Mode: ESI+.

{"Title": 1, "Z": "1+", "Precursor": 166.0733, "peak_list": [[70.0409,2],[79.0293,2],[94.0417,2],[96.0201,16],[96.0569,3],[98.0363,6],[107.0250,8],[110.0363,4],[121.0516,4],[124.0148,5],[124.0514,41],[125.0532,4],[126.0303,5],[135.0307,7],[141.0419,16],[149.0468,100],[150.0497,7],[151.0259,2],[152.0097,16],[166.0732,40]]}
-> Ion C6H8N5O+, likely [M+H]+ of C6H7N5O; structure open. Class: Imidazopyrimidines. (p = 0.96). Eluted at 0.3 min.
Peak formulas, by exact mass: 96.0201 C3H2N3O+ loss of C3H6N2; 98.0363 C3H4N3O+ loss of C3H4N2; 107.0250 C5H3N2O+ loss of CH5N3; 110.0363 C4H4N3O+ loss of C2H4N2; 124.0514 C5H6N3O+ loss of CH2N2; 135.0307 C5H3N4O+ loss of CH5N; 149.0468 C6H5N4O+ loss of NH3; 166.0732 C6H8N5O+ (precursor)
Structure candidates for C6H7N5O [M+H]+, most likely first: 7-MeG, Cn1cnc2nc(N)nc(O)c21 (0.14); 9-Methylguanine, Cn1cnc2c(O)nc(N)nc21 (0.05); 1-Methylguanine, Cn1c(N)nc2nc[nH]c2c1=O (0.04); other (0.77)

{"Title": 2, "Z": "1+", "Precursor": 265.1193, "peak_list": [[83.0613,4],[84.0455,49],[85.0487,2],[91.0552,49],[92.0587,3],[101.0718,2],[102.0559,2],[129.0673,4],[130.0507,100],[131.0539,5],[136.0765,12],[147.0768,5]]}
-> [M+H]+, C13H16N2O4, N=C(O)CCC(N=C(O)Cc1ccccc1)C(=O)O, Phenylacetylglutamine [level 2]. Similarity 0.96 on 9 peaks. Eluted at 1.8 min.
Peak formulas, by exact mass: 83.0613 C4H7N2+ loss of C9H10O4; 84.0455 C4H6NO+ loss of C9H11NO3; 91.0552 C7H7+ benzyl/tropylium; 101.0718 C4H9N2O+ loss of C9H8O3; 102.0559 C4H8NO2+ loss of C9H9NO2; 129.0673 C5H9N2O2+ loss of C8H8O2; 130.0507 C5H8NO3+ from *C(CCC(=N)O)C(=O)O; 136.0765 C8H10NO+ from *N=C(O)Cc1ccccc1; 147.0768 C5H11N2O3+ loss of C8H6O

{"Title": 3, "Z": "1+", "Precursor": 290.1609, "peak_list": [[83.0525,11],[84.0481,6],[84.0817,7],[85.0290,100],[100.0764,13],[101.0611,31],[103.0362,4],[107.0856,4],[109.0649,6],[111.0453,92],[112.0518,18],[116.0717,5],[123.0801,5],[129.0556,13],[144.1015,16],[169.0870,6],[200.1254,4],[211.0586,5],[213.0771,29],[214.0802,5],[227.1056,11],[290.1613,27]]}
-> CAR 6:1;O2, C13H23NO6, [M+H]+; acylcarnitine by its class-specific fragments. Only the carbons, unsaturation and extra oxygens of the chain are known. Eluted at 0.5 min.
Peak formulas, by exact mass: 84.0817 C5H10N+; 85.0290 C4H5O2+; 100.0764 C5H10NO+ loss of C8H14O5; 101.0611 C5H9O2+ loss of C8H15NO4; 107.0856 C8H11+ loss of C5H13NO6; 109.0649 C7H9O+ loss of C6H15NO5; 111.0453 C6H7O2+ loss of C7H17NO4; 116.0717 C5H10NO2+ loss of C8H14O4; 129.0556 C6H9O3+ loss of C7H15NO3; 169.0870 C9H13O3+ loss of C4H11NO3; 213.0771 C10H13O5+ loss of C3H11NO; 290.1613 C13H24NO6+ (precursor)

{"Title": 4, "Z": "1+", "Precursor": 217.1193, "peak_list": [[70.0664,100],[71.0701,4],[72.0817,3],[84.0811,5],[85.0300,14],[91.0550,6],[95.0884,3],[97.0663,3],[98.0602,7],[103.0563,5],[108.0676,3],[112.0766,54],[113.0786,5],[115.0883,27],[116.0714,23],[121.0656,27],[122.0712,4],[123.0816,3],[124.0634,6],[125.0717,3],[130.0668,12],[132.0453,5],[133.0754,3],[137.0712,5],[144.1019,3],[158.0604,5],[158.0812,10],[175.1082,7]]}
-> [M+H]+ of C9H16N2O4. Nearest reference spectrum 2,5-Bis(acetylamino)pentanoic acid, CC(=O)NCCCC(NC(C)=O)C(=O)O; the fit is partial, so an isomer is as likely. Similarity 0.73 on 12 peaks. Eluted at 0.3 min.
Peak formulas, by exact mass: 70.0664 C4H8N+ loss of C5H9NO4; 72.0817 C4H10N+ loss of C5H7NO4; 84.0811 C5H10N+ loss of C4H7NO4; 98.0602 C5H8NO+ loss of C4H9NO3; 112.0766 C6H10NO+ loss of C3H7NO3; 116.0714 C5H10NO2+ loss of C4H7NO2; 121.0656 C8H9O+ loss of CH8N2O3; 144.1019 C7H14NO2+ loss of C2H3NO2; 158.0812 C7H12NO3+ loss of C2H5NO; 175.1082 C7H15N2O3+ loss of C2H2O

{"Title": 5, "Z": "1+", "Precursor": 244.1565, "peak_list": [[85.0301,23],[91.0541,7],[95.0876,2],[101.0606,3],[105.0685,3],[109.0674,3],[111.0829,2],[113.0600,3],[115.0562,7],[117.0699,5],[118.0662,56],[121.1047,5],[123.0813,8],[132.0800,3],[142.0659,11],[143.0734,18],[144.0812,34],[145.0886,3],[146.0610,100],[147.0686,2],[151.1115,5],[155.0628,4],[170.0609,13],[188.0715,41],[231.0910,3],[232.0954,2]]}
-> Composition C12H22NO4+; not identified further. Class: Fatty Acyls. (p = 0.94). Eluted at 1.4 min.
Peak formulas, by exact mass: 91.0541 C7H7+ loss of C5H15NO4; 117.0699 C9H9+ loss of C3H13NO4; 118.0662 C8H8N+ loss of C4H14O4; 142.0659 C10H8N+ loss of C2H14O4; 143.0734 C10H9N+•; 144.0812 C10H10N+ loss of C2H12O4; 146.0610 C9H8NO+ loss of C3H14O3

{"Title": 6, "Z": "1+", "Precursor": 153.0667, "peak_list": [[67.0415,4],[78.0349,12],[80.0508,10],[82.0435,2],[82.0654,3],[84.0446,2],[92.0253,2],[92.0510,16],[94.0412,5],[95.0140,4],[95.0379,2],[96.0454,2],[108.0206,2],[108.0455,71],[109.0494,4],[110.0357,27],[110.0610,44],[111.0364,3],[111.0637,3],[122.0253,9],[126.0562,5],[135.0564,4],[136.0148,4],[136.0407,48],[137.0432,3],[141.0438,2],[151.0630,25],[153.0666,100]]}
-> C7H8N2O2, [M+H]+: N1-Methyl-2-pyridone-5-carboxamide or an isomer (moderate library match). Cn1cc(C(=N)O)ccc1=O. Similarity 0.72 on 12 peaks. Eluted at 0.3 min.
Peak formulas, by exact mass: 78.0349 C5H4N+ loss of C2H5NO2; 80.0508 C5H6N+ loss of C2H3NO2; 82.0654 C5H8N+ loss of C2HNO2; 84.0446 C4H6NO+ loss of C3H3NO; 92.0510 C6H6N+ loss of CH3NO2; 108.0455 C6H6NO+ loss of CH3NO; 110.0610 C6H8NO+ loss of HNCO; 122.0253 C6H4NO2+ loss of CH5N; 135.0564 C7H7N2O+ loss of H2O; 136.0407 C7H6NO2+ loss of NH3

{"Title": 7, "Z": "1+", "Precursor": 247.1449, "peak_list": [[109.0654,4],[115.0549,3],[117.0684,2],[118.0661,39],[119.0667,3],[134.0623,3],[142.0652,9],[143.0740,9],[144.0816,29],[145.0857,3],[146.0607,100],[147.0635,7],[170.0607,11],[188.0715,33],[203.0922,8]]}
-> Composition C14H19N2O2+; not identified further. (p = 1.00). Eluted at 1.3 min.
Peak formulas, by exact mass: 118.0661 C8H8N+ loss of C6H11NO2; 142.0652 C10H8N+ loss of C4H11NO2; 144.0816 C10H10N+ loss of C4H9NO2; 146.0607 C9H8NO+ loss of C5H11NO; 170.0607 C11H8NO+ loss of C3H11NO; 188.0715 C11H10NO2+ loss of C3H9N

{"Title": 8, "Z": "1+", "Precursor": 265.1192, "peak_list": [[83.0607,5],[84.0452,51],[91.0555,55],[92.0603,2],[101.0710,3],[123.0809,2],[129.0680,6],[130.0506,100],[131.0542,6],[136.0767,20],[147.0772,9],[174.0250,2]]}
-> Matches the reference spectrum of Phenylacetylglutamine. Formula C13H16N2O4, ion [M+H]+, structure N=C(O)CCC(N=C(O)Cc1ccccc1)C(=O)O. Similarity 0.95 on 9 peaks. Eluted at 1.8 min.
Peak formulas, by exact mass: 83.0607 C4H7N2+ loss of C9H10O4; 84.0452 C4H6NO+ loss of C9H11NO3; 91.0555 C7H7+ benzyl/tropylium; 101.0710 C4H9N2O+ loss of C9H8O3; 130.0506 C5H8NO3+ from *C(CCC(=N)O)C(=O)O; 136.0767 C8H10NO+ from *N=C(O)Cc1ccccc1; 147.0772 C5H11N2O3+ loss of C8H6O

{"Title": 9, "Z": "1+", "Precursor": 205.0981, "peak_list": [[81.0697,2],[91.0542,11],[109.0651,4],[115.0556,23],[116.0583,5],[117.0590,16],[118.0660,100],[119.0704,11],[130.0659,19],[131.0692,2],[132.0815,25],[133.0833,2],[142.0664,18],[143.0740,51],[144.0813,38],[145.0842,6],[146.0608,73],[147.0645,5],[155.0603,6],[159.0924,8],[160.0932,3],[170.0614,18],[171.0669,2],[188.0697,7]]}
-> C11H12N2O2, seen as [M+H]+. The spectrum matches Tryptophan, NC(Cc1c[nH]c2ccccc12)C(=O)O (MSI level 2). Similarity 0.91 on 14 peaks. Eluted at 0.9 min.
Peak formulas, by exact mass: 91.0542 C7H7+ loss of C4H6N2O2; 115.0556 C9H7+ loss of C2H6N2O2; 117.0590 C8H7N+•; 118.0660 C8H8N+ from *c1c[nH]c2ccccc12; 130.0659 C9H8N+ indolylmethyl (quinolinium); 132.0815 C9H10N+ from *Cc1c[nH]c2ccccc12; 142.0664 C10H8N+ loss of CH5NO2; 143.0740 C10H9N+•; 144.0813 C10H10N+ loss of CH3NO2; 146.0608 C9H8NO+ loss of C2H5NO; 159.0924 C10H11N2+ tryptophan immonium; 170.0614 C11H8NO+ loss of H2O + NH3

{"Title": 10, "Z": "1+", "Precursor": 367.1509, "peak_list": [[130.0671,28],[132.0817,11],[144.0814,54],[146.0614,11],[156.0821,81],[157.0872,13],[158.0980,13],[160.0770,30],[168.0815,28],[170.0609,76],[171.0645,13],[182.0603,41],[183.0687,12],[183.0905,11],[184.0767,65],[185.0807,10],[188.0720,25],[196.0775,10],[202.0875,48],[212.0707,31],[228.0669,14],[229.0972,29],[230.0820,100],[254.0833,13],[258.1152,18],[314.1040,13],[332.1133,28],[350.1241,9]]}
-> [M+H]+ of C17H22N2O7. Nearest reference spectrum 1-beta-D-Glucopyranosyl-L-tryptophan, NC(Cc1cn(C2OC(CO)C(O)C(O)C2O)c2ccccc12)C(=O)O; the fit is partial, so an isomer is as likely. Eluted at 0.4 min.
Peak formulas, by exact mass: 132.0817 C9H10N+; 144.0814 C10H10N+; 146.0614 C9H8NO+; 156.0821 C11H10N+; 158.0980 C11H12N+; 160.0770 C10H10NO+; 168.0815 C12H10N+ loss of C5H13NO7; 170.0609 C11H8NO+ loss of C6H15NO6; 182.0603 C12H8NO+ loss of C5H15NO6; 183.0905 C9H13NO3+•; 184.0767 C12H10NO+ loss of C5H13NO6; 188.0720 C11H10NO2+ loss of C6H13NO5; 196.0775 C13H10NO+ loss of C4H13NO6; 202.0875 C12H12NO2+ loss of C5H11NO5; 230.0820 C13H12NO3+ loss of C4H11NO4; 258.1152 C15H16NO3+ loss of C2H7NO4; 314.1040 C17H16NO5+ loss of 2 H2O + NH3; 332.1133 C17H18NO6+ loss of H2O + NH3

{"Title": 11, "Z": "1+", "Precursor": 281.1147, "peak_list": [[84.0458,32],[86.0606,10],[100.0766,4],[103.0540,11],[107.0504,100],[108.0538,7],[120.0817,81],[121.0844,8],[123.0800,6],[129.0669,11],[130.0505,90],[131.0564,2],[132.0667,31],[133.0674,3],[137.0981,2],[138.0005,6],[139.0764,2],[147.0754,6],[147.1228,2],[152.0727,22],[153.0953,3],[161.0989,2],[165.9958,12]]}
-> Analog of FA 9:4 amide of glutamine; mass difference +1.9793, +O -CH2. That gives C13H16N2O5 ([M+H]+). The scaffold is a hypothesis. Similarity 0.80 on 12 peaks. Eluted at 0.6 min.
Peak formulas, by exact mass: 84.0458 C4H6NO+ loss of C9H11NO4; 86.0606 C4H8NO+ loss of C9H9NO4; 103.0540 C8H7+ loss of C5H10N2O5; 107.0504 C7H7O+ loss of C6H10N2O4; 120.0817 C8H10N+ loss of C5H7NO5; 129.0669 C5H9N2O2+ loss of C8H8O3; 130.0505 C5H8NO3+ loss of C8H9NO2

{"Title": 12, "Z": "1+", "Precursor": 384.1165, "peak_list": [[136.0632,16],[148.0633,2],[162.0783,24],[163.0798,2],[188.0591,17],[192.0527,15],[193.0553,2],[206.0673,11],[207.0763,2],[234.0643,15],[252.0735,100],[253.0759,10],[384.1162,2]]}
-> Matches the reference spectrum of S-N6-succinyladenosine. Formula C14H17N5O8, ion [M+H]+, structure O=C(O)CC(Nc1ncnc2c1ncn2C1OC(CO)C(O)C1O)C(=O)O. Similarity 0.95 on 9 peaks. Eluted at 0.6 min.
Peak formulas, by exact mass: 136.0632 C5H6N5+ protonated adenine; 148.0633 C6H6N5+; 162.0783 C7H8N5+; 188.0591 C10H8N2O2+•; 192.0527 C7H6N5O2+ loss of C7H12O6; 206.0673 C7H12NO6+ loss of C7H6N4O2; 234.0643 C9H8N5O3+ loss of C5H10O5; 384.1162 C14H18N5O8+ (precursor)

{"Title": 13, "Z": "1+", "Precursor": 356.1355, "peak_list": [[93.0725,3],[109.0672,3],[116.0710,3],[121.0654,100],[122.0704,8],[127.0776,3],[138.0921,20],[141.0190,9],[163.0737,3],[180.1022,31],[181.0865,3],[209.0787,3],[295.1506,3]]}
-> Ion C16H22NO8+, likely [M+H]+ of C16H21NO8; structure open. (p = 0.96). Eluted at 0.9 min.
Peak formulas, by exact mass: 121.0654 C8H9O+; 138.0921 C8H12NO+; 141.0190 C6H5O4+; 180.1022 C10H14NO2+ loss of C6H8O6
Structure candidates for C16H21NO8 [M+H]+, most likely first: CC(=O)NCCc1ccc(OC2OC(C(=O)O)C(O)C(O)C2O)cc1 (in silico) (0.21); other (0.79)

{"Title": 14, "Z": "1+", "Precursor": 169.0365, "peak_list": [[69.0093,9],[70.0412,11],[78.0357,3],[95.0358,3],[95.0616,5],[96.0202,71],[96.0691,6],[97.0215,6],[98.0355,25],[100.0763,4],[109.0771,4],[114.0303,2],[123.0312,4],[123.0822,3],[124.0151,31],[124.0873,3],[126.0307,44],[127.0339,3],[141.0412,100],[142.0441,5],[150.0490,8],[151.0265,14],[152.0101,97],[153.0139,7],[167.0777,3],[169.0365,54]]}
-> Level 3: C5H4N4O3 | [M+H]+ | Uric acid or isomer | O=c1[nH]c(=O)c2[nH]c(=O)[nH]c2[nH]1. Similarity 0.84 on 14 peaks. Eluted at 0.3 min.
Peak formulas, by exact mass: 69.0093 C2HN2O+ loss of C3H4N2O2; 96.0202 C3H2N3O+ loss of C2H3NO2; 98.0355 C3H4N3O+ loss of C2HNO2; 124.0151 C4H2N3O2+ loss of CH3NO; 126.0307 C4H4N3O2+ loss of HNCO; 141.0412 C4H5N4O2+ loss of CO; 151.0265 C5H3N4O2+ loss of H2O; 169.0365 C5H5N4O3+ (precursor)

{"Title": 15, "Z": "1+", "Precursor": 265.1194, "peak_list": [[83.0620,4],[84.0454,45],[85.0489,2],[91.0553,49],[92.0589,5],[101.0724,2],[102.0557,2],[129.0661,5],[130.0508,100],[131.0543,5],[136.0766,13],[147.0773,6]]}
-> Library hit: Phenylacetylglutamine; C13H16N2O4; [M+H]+; N=C(O)CCC(N=C(O)Cc1ccccc1)C(=O)O. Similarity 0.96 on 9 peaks. Eluted at 1.8 min.
Peak formulas, by exact mass: 84.0454 C4H6NO+ loss of C9H11NO3; 91.0553 C7H7+ benzyl/tropylium; 101.0724 C4H9N2O+ loss of C9H8O3; 102.0557 C4H8NO2+ loss of C9H9NO2; 129.0661 C5H9N2O2+ loss of C8H8O2; 130.0508 C5H8NO3+ from *C(CCC(=N)O)C(=O)O; 136.0766 C8H10NO+ from *N=C(O)Cc1ccccc1; 147.0773 C5H11N2O3+ loss of C8H6O

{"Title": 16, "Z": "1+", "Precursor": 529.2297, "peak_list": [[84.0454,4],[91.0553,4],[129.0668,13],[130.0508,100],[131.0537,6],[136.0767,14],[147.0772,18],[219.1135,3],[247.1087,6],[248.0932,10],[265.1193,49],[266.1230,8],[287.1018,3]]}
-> Composition C26H33N4O8+; not identified further. (p = 1.00). Eluted at 1.8 min.
Peak formulas, by exact mass: 84.0454 C4H6NO+; 129.0668 C5H9N2O2+; 130.0508 C5H8NO3+; 136.0767 C8H10NO+; 147.0772 C5H11N2O3+; 247.1087 C13H15N2O3+; 248.0932 C13H14NO4+; 265.1193 C13H17N2O4+
Structure candidates for C13H16N2O4 [2M+H]+, most likely first: Phenylacetylglutamine, NC(=O)CCC(NC(=O)Cc1ccccc1)C(=O)O (0.30); other (0.70)

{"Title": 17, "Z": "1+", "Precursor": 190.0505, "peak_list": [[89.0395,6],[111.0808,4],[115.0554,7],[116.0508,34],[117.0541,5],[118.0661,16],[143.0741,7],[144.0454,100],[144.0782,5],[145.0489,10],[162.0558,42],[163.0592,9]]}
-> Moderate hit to Kynurenic acid, O=C(O)c1cc(O)c2ccccc2n1; C10H7NO3 as [M+H]+. The formula is firmer than the structure. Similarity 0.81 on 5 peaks. Eluted at 1.3 min.
Peak formulas, by exact mass: 89.0395 C7H5+ loss of C3H3NO3; 116.0508 C8H6N+ loss of C2H2O3; 144.0454 C9H6NO+ loss of CH2O2; 162.0558 C9H8NO2+ loss of CO

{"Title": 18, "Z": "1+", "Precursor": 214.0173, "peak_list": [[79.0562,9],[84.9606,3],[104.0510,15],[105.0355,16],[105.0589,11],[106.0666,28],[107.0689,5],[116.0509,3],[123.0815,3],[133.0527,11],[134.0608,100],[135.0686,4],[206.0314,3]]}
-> Ion C8H8NO4S+, likely [M+H]+ of C8H7NO4S; structure open. (p = 0.97). Eluted at 1.1 min.
Peak formulas, by exact mass: 104.0510 C7H6N+ loss of CH2O4S; 106.0666 C7H8N+ loss of CO4S; 133.0527 C8H7NO+•; 134.0608 C8H8NO+ loss of SO3
Structure candidates for C8H7NO4S [M+H]+, most likely first: Indoxyl sulfate, O=S(=O)(O)Oc1c[nH]c2ccccc12 (0.30); 3-hydroxyindole-1-sulfonic acid, O=S(=O)(O)n1cc(O)c2ccccc21 (0.05); other (0.65)

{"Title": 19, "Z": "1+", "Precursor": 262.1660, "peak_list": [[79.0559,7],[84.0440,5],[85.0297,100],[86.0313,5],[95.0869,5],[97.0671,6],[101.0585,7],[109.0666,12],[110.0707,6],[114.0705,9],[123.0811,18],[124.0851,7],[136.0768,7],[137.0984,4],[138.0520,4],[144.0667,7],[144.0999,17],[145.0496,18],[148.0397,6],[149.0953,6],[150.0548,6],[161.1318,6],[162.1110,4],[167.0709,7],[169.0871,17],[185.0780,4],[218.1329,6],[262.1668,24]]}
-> Composition C12H24NO5+; not identified further. (p = 0.96). Eluted at 0.4 min.
Peak formulas, by exact mass: 84.0440 C4H6NO+ loss of C8H18O4; 85.0297 C4H5O2+ loss of C8H19NO3; 95.0869 C7H11+ loss of C5H13NO5; 136.0768 C8H10NO+ loss of C4H14O4; 144.0667 C6H10NO3+ loss of C6H14O2; 145.0496 C6H9O4+ loss of C6H15NO; 167.0709 C9H11O3+ loss of C3H13NO2; 169.0871 C9H13O3+ loss of C3H11NO2; 262.1668 C12H24NO5+ (precursor)

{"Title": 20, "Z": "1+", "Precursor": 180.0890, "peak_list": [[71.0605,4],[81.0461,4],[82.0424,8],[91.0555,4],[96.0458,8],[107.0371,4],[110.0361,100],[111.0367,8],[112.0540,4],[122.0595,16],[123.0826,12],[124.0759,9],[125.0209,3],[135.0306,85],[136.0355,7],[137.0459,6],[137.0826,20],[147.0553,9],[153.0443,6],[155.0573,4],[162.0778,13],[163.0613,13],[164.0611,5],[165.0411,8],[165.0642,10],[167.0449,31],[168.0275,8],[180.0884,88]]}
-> Ion C7H10N5O+, likely [M+H]+ of C7H9N5O; structure open. (p = 0.96). Eluted at 0.4 min.
Peak formulas, by exact mass: 96.0458 C5H6NO+ loss of C2H4N4; 110.0361 C4H4N3O+ loss of C3H6N2; 122.0595 C5H6N4+•; 135.0306 C5H3N4O+ loss of C2H7N; 137.0826 C6H9N4+ loss of HNCO; 162.0778 C7H8N5+ loss of H2O; 180.0884 C7H10N5O+ (precursor)
Structure candidates for C7H9N5O [M+H]+, most likely first: CN(C)c1nc2nc[nH]c2c(=O)[nH]1 (0.32); other (0.68)

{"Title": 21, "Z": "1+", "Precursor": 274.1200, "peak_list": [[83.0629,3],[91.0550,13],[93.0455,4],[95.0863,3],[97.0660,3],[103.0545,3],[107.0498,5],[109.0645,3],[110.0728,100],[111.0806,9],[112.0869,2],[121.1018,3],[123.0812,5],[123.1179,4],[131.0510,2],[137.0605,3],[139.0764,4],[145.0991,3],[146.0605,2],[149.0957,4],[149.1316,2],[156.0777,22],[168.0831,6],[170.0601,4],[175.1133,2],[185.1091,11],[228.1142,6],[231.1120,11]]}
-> Ion C14H16N3O3+, likely [M+H]+ of C14H15N3O3; structure open. (p = 0.93). Eluted at 0.8 min.
Peak formulas, by exact mass: 91.0550 C7H7+ loss of C7H9N3O3; 93.0455 C5H5N2+ loss of C9H11NO3; 107.0498 C7H7O+ loss of C7H9N3O2; 110.0728 C5H8N3+ loss of C9H8O3; 111.0806 C7H11O+ loss of C7H5N3O2; 156.0777 C6H10N3O2+ loss of C8H6O; 185.1091 C12H13N2+ loss of C2H3NO3; 228.1142 C13H14N3O+ loss of CH2O2
Structure candidates for C14H15N3O3 [M+H]+, most likely first: O=C(Cc1ccccc1)NC(Cc1cnc[nH]1)C(=O)O (0.47); other (0.53)

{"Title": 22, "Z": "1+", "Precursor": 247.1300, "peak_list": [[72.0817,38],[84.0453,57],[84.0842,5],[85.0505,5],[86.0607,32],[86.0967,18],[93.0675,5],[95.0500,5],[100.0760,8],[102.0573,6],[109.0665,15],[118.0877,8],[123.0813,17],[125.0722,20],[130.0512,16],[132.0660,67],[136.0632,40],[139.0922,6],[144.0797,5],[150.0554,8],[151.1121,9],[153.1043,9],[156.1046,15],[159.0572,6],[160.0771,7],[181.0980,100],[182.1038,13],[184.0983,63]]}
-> Ion C10H19N2O5+, likely [M+H]+ of C10H18N2O5; structure open. (p = 0.97). Eluted at 0.5 min.
Peak formulas, by exact mass: 72.0817 C4H10N+ loss of C6H9NO5; 84.0453 C4H6NO+ loss of C6H13NO4; 86.0607 C4H8NO+ loss of C6H11NO4; 86.0967 C5H12N+ loss of C5H7NO5; 95.0500 C6H7O+ loss of C4H12N2O4; 100.0760 C5H10NO+ loss of C5H9NO4; 118.0877 C5H12NO2+ loss of C5H7NO3; 125.0722 C6H9N2O+ loss of C4H10O4; 130.0512 C5H8NO3+ loss of C5H11NO2; 132.0660 C5H10NO3+ loss of C5H9NO2; 136.0632 C7H8N2O+•; 150.0554 C8H8NO2+ loss of C2H11NO3; 159.0572 C9H7N2O+ loss of CH12O4; 181.0980 C9H13N2O2+ loss of CH6O3; 184.0983 C9H14NO3+ loss of CH5NO2
Structure candidates for C10H18N2O5 [M+H]+, most likely first: gamma-glutamylvaline, CC(C)C(NC(=O)CCC(N)C(=O)O)C(=O)O (0.23); 2-amino-5-[[(1S)-1-carboxybutyl]amino]-5-oxopentanoic acid, CCCC(NC(=O)CCC(N)C(=O)O)C(=O)O (0.04); other (0.73)

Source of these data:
Listed for the study as a whole: Homo sapiens, Vigna unguiculata
Instrument: maXis
Sample: extract: methanol
Data set: legume consumption untargeted MS data
Accession: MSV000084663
